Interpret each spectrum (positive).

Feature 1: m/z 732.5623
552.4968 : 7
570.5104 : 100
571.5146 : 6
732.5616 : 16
Lipid HexCer 34:1;O4 (C40H77NO10, [M+H]+); chains and positions are not fixed. (p = 1.00). Retention 347 s.
Assigned peaks: 732.5616 precursor; 570.5104 C34H68NO5+; 552.4968 C34H66NO4+

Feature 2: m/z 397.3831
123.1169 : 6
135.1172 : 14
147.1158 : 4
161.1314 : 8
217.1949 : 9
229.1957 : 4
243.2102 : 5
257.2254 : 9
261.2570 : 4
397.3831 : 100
Composition C29H49+; not identified further. Likely class: Steroids and steroid derivatives. (p = 0.97). Retention 351 s.
Assigned peaks: 397.3831 precursor; 261.2570 C19H33+; 257.2254 C19H29+; 243.2102 C18H27+; 229.1957 C17H25+; 217.1949 C16H25+; 161.1314 C12H17+; 147.1158 C11H15+; 135.1172 C10H15+; 123.1169 C9H15+

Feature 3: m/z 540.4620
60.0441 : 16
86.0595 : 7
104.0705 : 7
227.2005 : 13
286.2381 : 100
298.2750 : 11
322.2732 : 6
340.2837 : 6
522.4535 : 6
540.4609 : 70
Tentative composition C32H62NO5+. (p = 0.77). Retention 353 s.
Assigned peaks: 540.4609 precursor; 522.4535 C32H60NO4+ (loss of H2O); 340.2837 C20H38NO3+; 322.2732 C20H36NO2+; 298.2750 C18H36NO2+; 286.2381 C16H32NO3+; 227.2005 C14H27O2+; 104.0705 C4H10NO2+; 86.0595 C4H8NO+; 60.0441 C2H6NO+

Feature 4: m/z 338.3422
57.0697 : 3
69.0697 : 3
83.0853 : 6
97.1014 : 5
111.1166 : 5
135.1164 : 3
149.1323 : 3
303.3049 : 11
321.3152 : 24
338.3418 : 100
C22H43NO, seen as [M+H]+: FA 22:1 amide. The chain is known only by its carbons and double bonds. Retention 359 s.
Assigned peaks: 338.3418 precursor; 321.3152 C22H41O+ (loss of NH3); 303.3049 C22H39+ (loss of H2O + NH3); 149.1323 C11H17+; 135.1164 C10H15+; 111.1166 C8H15+; 97.1014 C7H13+; 83.0853 C6H11+

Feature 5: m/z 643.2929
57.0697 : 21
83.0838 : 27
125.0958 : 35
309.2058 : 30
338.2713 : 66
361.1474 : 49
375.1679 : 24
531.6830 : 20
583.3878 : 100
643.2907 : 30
No confident match or formula. Retention 368 s.

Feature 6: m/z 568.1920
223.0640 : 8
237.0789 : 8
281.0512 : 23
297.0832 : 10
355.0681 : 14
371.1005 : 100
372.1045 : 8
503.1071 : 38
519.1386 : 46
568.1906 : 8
Not annotated. Retention 376 s.

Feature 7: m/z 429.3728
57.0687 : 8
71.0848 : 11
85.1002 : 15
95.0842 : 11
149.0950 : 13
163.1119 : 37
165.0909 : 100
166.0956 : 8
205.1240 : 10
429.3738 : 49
Composition C29H49O2+; not identified further. (p = 0.98). Retention 425 s.
Assigned peaks: 429.3738 precursor; 165.0909 C10H13O2+; 163.1119 C11H15O+; 149.0950 C10H13O+; 85.1002 C6H13+; 71.0848 C5H11+

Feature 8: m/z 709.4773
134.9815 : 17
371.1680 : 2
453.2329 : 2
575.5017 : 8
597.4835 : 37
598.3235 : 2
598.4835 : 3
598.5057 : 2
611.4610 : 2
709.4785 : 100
[M+Na]+ of C38H71O8P: CCCCCC=CCC=CCCCCCCCC(=O)OC(COC(=O)CCCCCCCCCCCCCCC)COP(=O)(O)OC, or an isomer much like it. (p = 0.90). Retention 589 s.
Structure candidates for C38H71O8P [M+Na]+, most likely first: CCCCCC=CCC=CCCCCCCCC(=O)OC(COC(=O)CCCCCCCCCCCCCCC)COP(=O)(O)OC (19%); CCCC=CCC=CCCCCCCCC(=O)OC(COC(=O)CCCCCCCCCCCCCCCCC)COP(=O)(O)OC (12%); CCCCCCC=CCC=CCCCCCCCC(=O)OC(COC(=O)CCCCCCCCCCCCCC)COP(=O)(O)OC (7%); CCCCCC=CCC=CCCCCCCCCCC(=O)OC(COC(=O)CCCCCCCCCCCCC)COP(=O)(O)OC (6%); CCCCCCC=CCC=CCCCCCCCCCC(=O)OC(COC(=O)CCCCCCCCCCCC)COP(=O)(O)OC (5%); not listed (51%)
Assigned peaks: 709.4785 precursor; 134.9815 CH5NaO4P+

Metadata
Organism: Thapsia garganica
Preparation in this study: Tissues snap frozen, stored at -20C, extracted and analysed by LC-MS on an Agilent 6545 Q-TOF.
Dataset: Thapsia Chemical Defense
Repository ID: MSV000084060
